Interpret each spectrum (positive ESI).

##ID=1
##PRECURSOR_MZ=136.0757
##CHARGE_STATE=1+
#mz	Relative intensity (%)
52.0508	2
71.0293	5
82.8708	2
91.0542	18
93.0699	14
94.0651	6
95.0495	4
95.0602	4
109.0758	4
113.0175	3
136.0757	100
Composition C8H10NO+; not identified further. RT = 3.1 min.
Fragment ions: 91.0542: C7H7+ (CH3NO lost); 93.0699: C7H9+ (HNCO lost); 94.0651: C6H8N+ (C2H2O lost); 95.0495: C6H7O+ (C2H3N lost); 136.0757: precursor

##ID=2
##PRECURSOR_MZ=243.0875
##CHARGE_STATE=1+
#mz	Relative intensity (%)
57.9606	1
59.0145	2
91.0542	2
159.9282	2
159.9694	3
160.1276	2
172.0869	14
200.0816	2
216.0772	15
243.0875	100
[M+H]+ of C12H10N4O2: lumichrome, Cc1cc2nc3[nH]c(=O)[nH]c(=O)c3nc2cc1C. Likely class: Pteridines and derivatives. RT = 3.2 min.
Fragment ions: 91.0542: C7H7+; 172.0869: C10H10N3+ (C2HNO2 lost); 200.0816: C11H10N3O+ (HNCO lost); 216.0772: C11H10N3O2+ (HCN lost); 243.0875: precursor
Possible structures for C12H10N4O2 [M+H]+ (probability): lumichrome, Cc1cc2nc3[nH]c(=O)[nH]c(=O)c3nc2cc1C 90%; other 10%

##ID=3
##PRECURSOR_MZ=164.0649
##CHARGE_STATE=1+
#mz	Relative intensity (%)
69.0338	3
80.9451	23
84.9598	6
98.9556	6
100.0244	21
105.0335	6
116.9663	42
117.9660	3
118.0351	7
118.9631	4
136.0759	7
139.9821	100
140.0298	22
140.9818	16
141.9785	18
No annotation. RT = 3.3 min

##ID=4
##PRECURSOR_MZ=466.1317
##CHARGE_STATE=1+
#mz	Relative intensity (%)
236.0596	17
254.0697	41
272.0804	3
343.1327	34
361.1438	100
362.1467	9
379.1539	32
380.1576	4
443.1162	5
No confident match or formula. RT = 3.3 min

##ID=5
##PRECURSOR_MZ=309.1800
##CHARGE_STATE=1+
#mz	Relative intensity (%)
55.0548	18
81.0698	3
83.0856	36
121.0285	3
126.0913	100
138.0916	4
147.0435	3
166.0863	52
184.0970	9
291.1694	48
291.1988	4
C16H25N2O4+ fits the precursor and fragments; [M+H]+ of C16H24N2O4. Structure not assigned. RT = 3.3 min.
Fragment ions: 55.0548: C4H7+; 83.0856: C6H11+; 126.0913: C7H12NO+; 166.0863: C9H12NO2+; 184.0970: C9H14NO3+; 291.1694: C16H23N2O3+ (H2O lost)

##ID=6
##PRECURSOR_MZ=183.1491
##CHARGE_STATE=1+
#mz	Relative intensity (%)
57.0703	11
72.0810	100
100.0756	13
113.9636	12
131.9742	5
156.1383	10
Composition C10H19N2O+; not identified further. RT = 3.3 min.
Fragment ions: 57.0703: C4H9+; 72.0810: C4H10N+; 100.0756: C5H10NO+ (C5H9N lost); 156.1383: C9H18NO+ (HCN lost)

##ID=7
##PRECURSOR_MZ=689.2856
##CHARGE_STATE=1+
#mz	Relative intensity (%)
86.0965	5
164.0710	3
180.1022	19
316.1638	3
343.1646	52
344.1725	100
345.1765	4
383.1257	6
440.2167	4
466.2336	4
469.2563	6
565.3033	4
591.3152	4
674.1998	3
No confident match or formula. RT = 3.4 min

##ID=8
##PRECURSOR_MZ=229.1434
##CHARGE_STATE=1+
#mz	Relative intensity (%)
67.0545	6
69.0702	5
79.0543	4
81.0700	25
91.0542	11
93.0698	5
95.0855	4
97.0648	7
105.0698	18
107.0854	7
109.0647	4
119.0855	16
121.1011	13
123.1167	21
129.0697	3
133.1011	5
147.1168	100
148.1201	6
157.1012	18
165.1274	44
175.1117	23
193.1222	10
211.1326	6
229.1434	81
FA 12:2;O2, C12H20O4, [M+H]+ (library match). (fatty acid). RT = 3.4 min.
Fragment ions: 67.0545: C5H7+; 69.0702: C5H9+; 79.0543: C6H7+; 81.0700: C6H9+; 91.0542: C7H7+; 93.0698: C7H9+; 95.0855: C7H11+; 97.0648: C6H9O+; 105.0698: C8H9+; 107.0854: C8H11+; 109.0647: C7H9O+; 119.0855: C9H11+; 121.1011: C9H13+; 123.1167: C9H15+; 129.0697: C10H9+; 133.1011: C10H13+ (C2H8O4 lost); 147.1168: C11H15+ (CH6O4 lost); 157.1012: C12H13+ (H8O4 lost); 165.1274: C11H17O+ (CH2O2 + H2O lost); 175.1117: C12H15O+ (3 H2O lost); 193.1222: C12H17O2+ (2 H2O lost); 229.1434: precursor

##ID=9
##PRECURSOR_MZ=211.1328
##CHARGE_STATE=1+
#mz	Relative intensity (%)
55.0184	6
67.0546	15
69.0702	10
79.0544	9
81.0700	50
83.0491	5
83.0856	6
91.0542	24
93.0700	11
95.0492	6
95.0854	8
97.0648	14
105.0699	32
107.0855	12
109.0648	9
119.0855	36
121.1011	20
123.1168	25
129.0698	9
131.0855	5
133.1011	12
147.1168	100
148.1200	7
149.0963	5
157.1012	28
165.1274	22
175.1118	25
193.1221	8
Composition C12H19O3+; not identified further. May be an in-source fragment. RT = 3.4 min.
Fragment ions: 55.0184: C3H3O+; 67.0546: C5H7+; 69.0702: C5H9+; 79.0544: C6H7+; 81.0700: C6H9+; 83.0491: C5H7O+; 83.0856: C6H11+; 91.0542: C7H7+; 93.0700: C7H9+; 95.0492: C6H7O+; 95.0854: C7H11+; 97.0648: C6H9O+; 105.0699: C8H9+; 107.0855: C8H11+; 109.0648: C7H9O+; 119.0855: C9H11+ (C3H8O3 lost); 121.1011: C9H13+ (C3H6O3 lost); 123.1168: C9H15+ (C3H4O3 lost); 129.0698: C10H9+ (C2H10O3 lost); 131.0855: C10H11+ (C2H8O3 lost); 133.1011: C10H13+ (C2H6O3 lost); 147.1168: C11H15+ (CH2O2 + H2O lost); 149.0963: C10H13O+ (C2H6O2 lost); 157.1012: C12H13+ (3 H2O lost); 165.1274: C11H17O+ (CH2O2 lost); 175.1118: C12H15O+ (2 H2O lost); 193.1221: C12H17O2+ (H2O lost)

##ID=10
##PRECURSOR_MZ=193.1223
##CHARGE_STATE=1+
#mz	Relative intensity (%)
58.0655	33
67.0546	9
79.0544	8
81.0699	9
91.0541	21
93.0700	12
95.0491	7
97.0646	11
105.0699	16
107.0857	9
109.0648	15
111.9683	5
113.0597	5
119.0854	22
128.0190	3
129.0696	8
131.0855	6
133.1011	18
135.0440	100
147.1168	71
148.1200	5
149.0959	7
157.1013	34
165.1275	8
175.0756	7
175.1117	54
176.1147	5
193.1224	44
Composition C12H17O2+; not identified further. RT = 3.4 min.
Fragment ions: 67.0546: C5H7+; 79.0544: C6H7+; 81.0699: C6H9+; 91.0541: C7H7+; 93.0700: C7H9+; 95.0491: C6H7O+ (C6H10O lost); 97.0646: C6H9O+ (C6H8O lost); 105.0699: C8H9+ (C4H8O2 lost); 107.0857: C8H11+ (C4H6O2 lost); 109.0648: C7H9O+ (C5H8O lost); 113.0597: C6H9O2+ (C6H8 lost); 119.0854: C9H11+ (C3H6O2 lost); 129.0696: C10H9+ (C2H8O2 lost); 131.0855: C10H11+ (C2H6O2 lost); 133.1011: C10H13+ (C2H4O2 lost); 135.0440: C8H7O2+ (C4H10 lost); 147.1168: C11H15+ (CH2O2 lost); 149.0959: C10H13O+ (C2H4O lost); 157.1013: C12H13+ (2 H2O lost); 165.1275: C11H17O+ (CO lost); 175.1117: C12H15O+ (H2O lost); 193.1224: precursor

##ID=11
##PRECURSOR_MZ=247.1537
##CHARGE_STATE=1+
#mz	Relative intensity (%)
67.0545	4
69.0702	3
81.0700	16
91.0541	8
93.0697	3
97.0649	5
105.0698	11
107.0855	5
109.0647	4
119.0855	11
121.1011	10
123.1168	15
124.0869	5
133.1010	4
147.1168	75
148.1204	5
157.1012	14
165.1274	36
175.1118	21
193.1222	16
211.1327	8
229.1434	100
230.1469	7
Ion C12H23O5+, likely [M+H]+ of C12H22O5; structure open. RT = 3.4 min.
Fragment ions: 67.0545: C5H7+; 81.0700: C6H9+; 91.0541: C7H7+; 97.0649: C6H9O+; 105.0698: C8H9+; 107.0855: C8H11+; 119.0855: C9H11+; 121.1011: C9H13+; 123.1168: C9H15+; 133.1010: C10H13+; 147.1168: C11H15+; 157.1012: C12H13+ (H10O5 lost); 165.1274: C11H17O+ (CH6O4 lost); 175.1118: C12H15O+ (H8O4 lost); 193.1222: C12H17O2+ (3 H2O lost); 211.1327: C12H19O3+ (2 H2O lost); 229.1434: C12H21O4+ (H2O lost)
Possible structures for C12H22O5 [M+H]+ (probability): 3-hydroxydodecanedioic acid, O=C(O)CCCCCCCCC(O)CC(=O)O 43%; 6-hydroxydodecanedioic acid, O=C(O)CCCCCC(O)CCCCC(=O)O 8%; 5-hydroxydodecanedioic acid, O=C(O)CCCCCCC(O)CCCC(=O)O 5%; other 44%

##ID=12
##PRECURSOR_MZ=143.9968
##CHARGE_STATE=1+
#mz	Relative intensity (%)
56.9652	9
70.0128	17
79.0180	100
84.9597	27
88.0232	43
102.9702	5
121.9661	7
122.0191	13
Unassigned. RT = 3.4 min

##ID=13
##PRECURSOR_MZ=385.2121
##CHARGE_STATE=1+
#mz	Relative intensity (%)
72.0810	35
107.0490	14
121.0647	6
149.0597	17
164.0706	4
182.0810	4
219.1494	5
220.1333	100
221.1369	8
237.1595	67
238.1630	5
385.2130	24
Composition C22H29N2O4+; not identified further. RT = 3.4 min.
Fragment ions: 72.0810: C4H10N+; 107.0490: C7H7O+; 121.0647: C8H9O+; 149.0597: C9H9O2+; 182.0810: C9H12NO3+; 219.1494: C13H19N2O+; 220.1333: C13H18NO2+; 237.1595: C13H21N2O2+; 385.2130: precursor

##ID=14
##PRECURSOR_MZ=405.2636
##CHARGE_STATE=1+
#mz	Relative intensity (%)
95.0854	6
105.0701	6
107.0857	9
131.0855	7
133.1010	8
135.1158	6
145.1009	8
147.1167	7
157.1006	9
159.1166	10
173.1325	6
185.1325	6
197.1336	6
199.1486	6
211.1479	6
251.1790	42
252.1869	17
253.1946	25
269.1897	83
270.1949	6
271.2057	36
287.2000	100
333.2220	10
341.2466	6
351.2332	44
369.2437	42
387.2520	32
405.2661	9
Composition C24H37O5+; not identified further. Likely class: Steroids and steroid derivatives. RT = 3.5 min.
Fragment ions: 95.0854: C7H11+; 105.0701: C8H9+; 107.0857: C8H11+; 131.0855: C10H11+; 133.1010: C10H13+; 145.1009: C11H13+; 147.1167: C11H15+; 157.1006: C12H13+; 159.1166: C12H15+; 173.1325: C13H17+; 185.1325: C14H17+; 199.1486: C15H19+; 211.1479: C16H19+; 252.1869: C19H24+•; 253.1946: C19H25+; 269.1897: C19H25O+; 271.2057: C19H27O+; 287.2000: C19H27O2+; 333.2220: C24H29O+ (H8O4 lost); 341.2466: C23H33O2+ (CH2O2 + H2O lost); 351.2332: C24H31O2+ (3 H2O lost); 369.2437: C24H33O3+ (2 H2O lost); 387.2520: C24H35O4+ (H2O lost); 405.2661: precursor

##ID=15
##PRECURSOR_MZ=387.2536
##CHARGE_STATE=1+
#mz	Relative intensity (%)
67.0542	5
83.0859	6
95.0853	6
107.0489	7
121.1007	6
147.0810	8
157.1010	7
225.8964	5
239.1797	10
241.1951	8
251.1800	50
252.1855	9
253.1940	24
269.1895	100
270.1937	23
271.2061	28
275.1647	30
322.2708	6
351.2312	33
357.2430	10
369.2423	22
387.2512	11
Best ion formula, uncertain: C24H35O4+. RT = 3.5 min.
Fragment ions: 67.0542: C5H7+; 83.0859: C6H11+; 95.0853: C7H11+; 107.0489: C7H7O+; 121.1007: C9H13+; 147.0810: C10H11O+; 157.1010: C12H13+; 239.1797: C18H23+; 241.1951: C18H25+; 251.1800: C19H23+; 253.1940: C19H25+; 269.1895: C19H25O+; 271.2061: C19H27O+; 275.1647: C17H23O3+; 351.2312: C24H31O2+ (2 H2O lost); 357.2430: C23H33O3+ (CH2O lost); 369.2423: C24H33O3+ (H2O lost); 387.2512: precursor

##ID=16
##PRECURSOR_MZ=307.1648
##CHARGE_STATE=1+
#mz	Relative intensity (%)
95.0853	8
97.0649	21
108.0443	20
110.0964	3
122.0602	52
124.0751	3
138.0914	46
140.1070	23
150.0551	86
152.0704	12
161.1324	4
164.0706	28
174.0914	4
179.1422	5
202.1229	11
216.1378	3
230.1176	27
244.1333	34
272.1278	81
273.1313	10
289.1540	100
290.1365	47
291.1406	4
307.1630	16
Composition C16H23N2O4+; not identified further. RT = 3.5 min.
Fragment ions: 95.0853: C7H11+; 97.0649: C6H9O+; 108.0443: C6H6NO+; 122.0602: C7H8NO+; 138.0914: C8H12NO+; 140.1070: C8H14NO+; 150.0551: C8H8NO2+; 152.0704: C8H10NO2+; 164.0706: C9H10NO2+; 174.0914: C11H12NO+; 179.1422: C12H19O+; 202.1229: C13H16NO+; 230.1176: C14H16NO2+ (C2H7NO2 lost); 244.1333: C15H18NO2+ (CH5NO2 lost); 272.1278: C16H18NO3+ (H2O + NH3 lost); 289.1540: C16H21N2O3+ (H2O lost); 307.1630: precursor

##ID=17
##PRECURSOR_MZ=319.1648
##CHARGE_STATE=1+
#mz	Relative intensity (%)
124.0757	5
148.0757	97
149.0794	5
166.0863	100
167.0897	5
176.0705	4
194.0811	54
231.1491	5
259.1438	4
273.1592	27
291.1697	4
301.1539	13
Ion C17H23N2O4+, likely [M+H]+ of C17H22N2O4; structure open. RT = 3.5 min.
Fragment ions: 124.0757: C7H10NO+; 148.0757: C9H10NO+; 166.0863: C9H12NO2+; 176.0705: C10H10NO2+; 194.0811: C10H12NO3+; 231.1491: C14H19N2O+ (C3H4O3 lost); 273.1592: C16H21N2O2+ (CH2O2 lost); 301.1539: C17H21N2O3+ (H2O lost)

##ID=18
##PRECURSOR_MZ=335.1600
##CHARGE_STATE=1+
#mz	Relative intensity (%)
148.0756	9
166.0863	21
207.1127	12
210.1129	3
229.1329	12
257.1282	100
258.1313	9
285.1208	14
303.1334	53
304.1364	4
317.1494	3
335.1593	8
Ion C17H23N2O5+, likely [M+H]+ of C17H22N2O5; structure open. RT = 3.6 min.
Fragment ions: 148.0756: C9H10NO+; 166.0863: C9H12NO2+; 207.1127: C11H15N2O2+; 229.1329: C14H17N2O+; 257.1282: C15H17N2O2+ (C2H6O3 lost); 303.1334: C16H19N2O4+ (CH4O lost); 335.1593: precursor

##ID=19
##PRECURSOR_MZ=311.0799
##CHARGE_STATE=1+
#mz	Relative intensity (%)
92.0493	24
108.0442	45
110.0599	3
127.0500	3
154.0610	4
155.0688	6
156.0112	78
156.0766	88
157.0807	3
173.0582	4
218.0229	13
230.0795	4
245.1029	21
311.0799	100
Putatively Sulfadimethoxine (C12H14N4O4S, [M+H]+): COc1cc(NS(=O)(=O)c2ccc(N)cc2)nc(OC)n1 Ambiguous: Sulfadoxine (COc1ncnc(NS(=O)(=O)c2ccc(N)cc2)c1OC) fits too. (Benzene and substituted derivatives). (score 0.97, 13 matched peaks). RT = 3.6 min.
Fragment ions: 92.0493: C6H6N+; 108.0442: C6H6NO+; 110.0599: C6H8NO+; 127.0500: C5H7N2O2+; 154.0610: C6H8N3O2+; 156.0112: C6H6NO2S+; 156.0766: C6H10N3O2+; 218.0229: C6H8N3O4S+ (C6H7N lost); 245.1029: C12H13N4O2+ (H2O2S lost); 311.0799: precursor

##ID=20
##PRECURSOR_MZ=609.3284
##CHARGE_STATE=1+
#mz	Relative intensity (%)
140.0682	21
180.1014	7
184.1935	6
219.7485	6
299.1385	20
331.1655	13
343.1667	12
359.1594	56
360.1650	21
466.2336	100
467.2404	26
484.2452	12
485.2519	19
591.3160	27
Ion C33H45N4O7+, likely [M+H]+ of C33H44N4O7; structure open. Likely class: Tetrapyrroles and derivatives. RT = 3.7 min.
Fragment ions: 180.1014: C10H14NO2+; 299.1385: C17H19N2O3+; 331.1655: C18H23N2O4+; 343.1667: C19H23N2O4+; 359.1594: C19H23N2O5+; 466.2336: C26H32N3O5+; 467.2404: C26H33N3O5+•; 484.2452: C26H34N3O6+; 591.3160: C33H43N4O6+ (H2O lost)

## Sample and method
Organism or sample type: Mus musculus
Instrument: Q Exactive
Preparation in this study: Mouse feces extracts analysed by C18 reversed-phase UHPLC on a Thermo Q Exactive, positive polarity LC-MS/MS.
Material: feces
Medium: low-fat diet
Genotype: Fpr1 knockout
Data set: SEED - Fpr1
MassIVE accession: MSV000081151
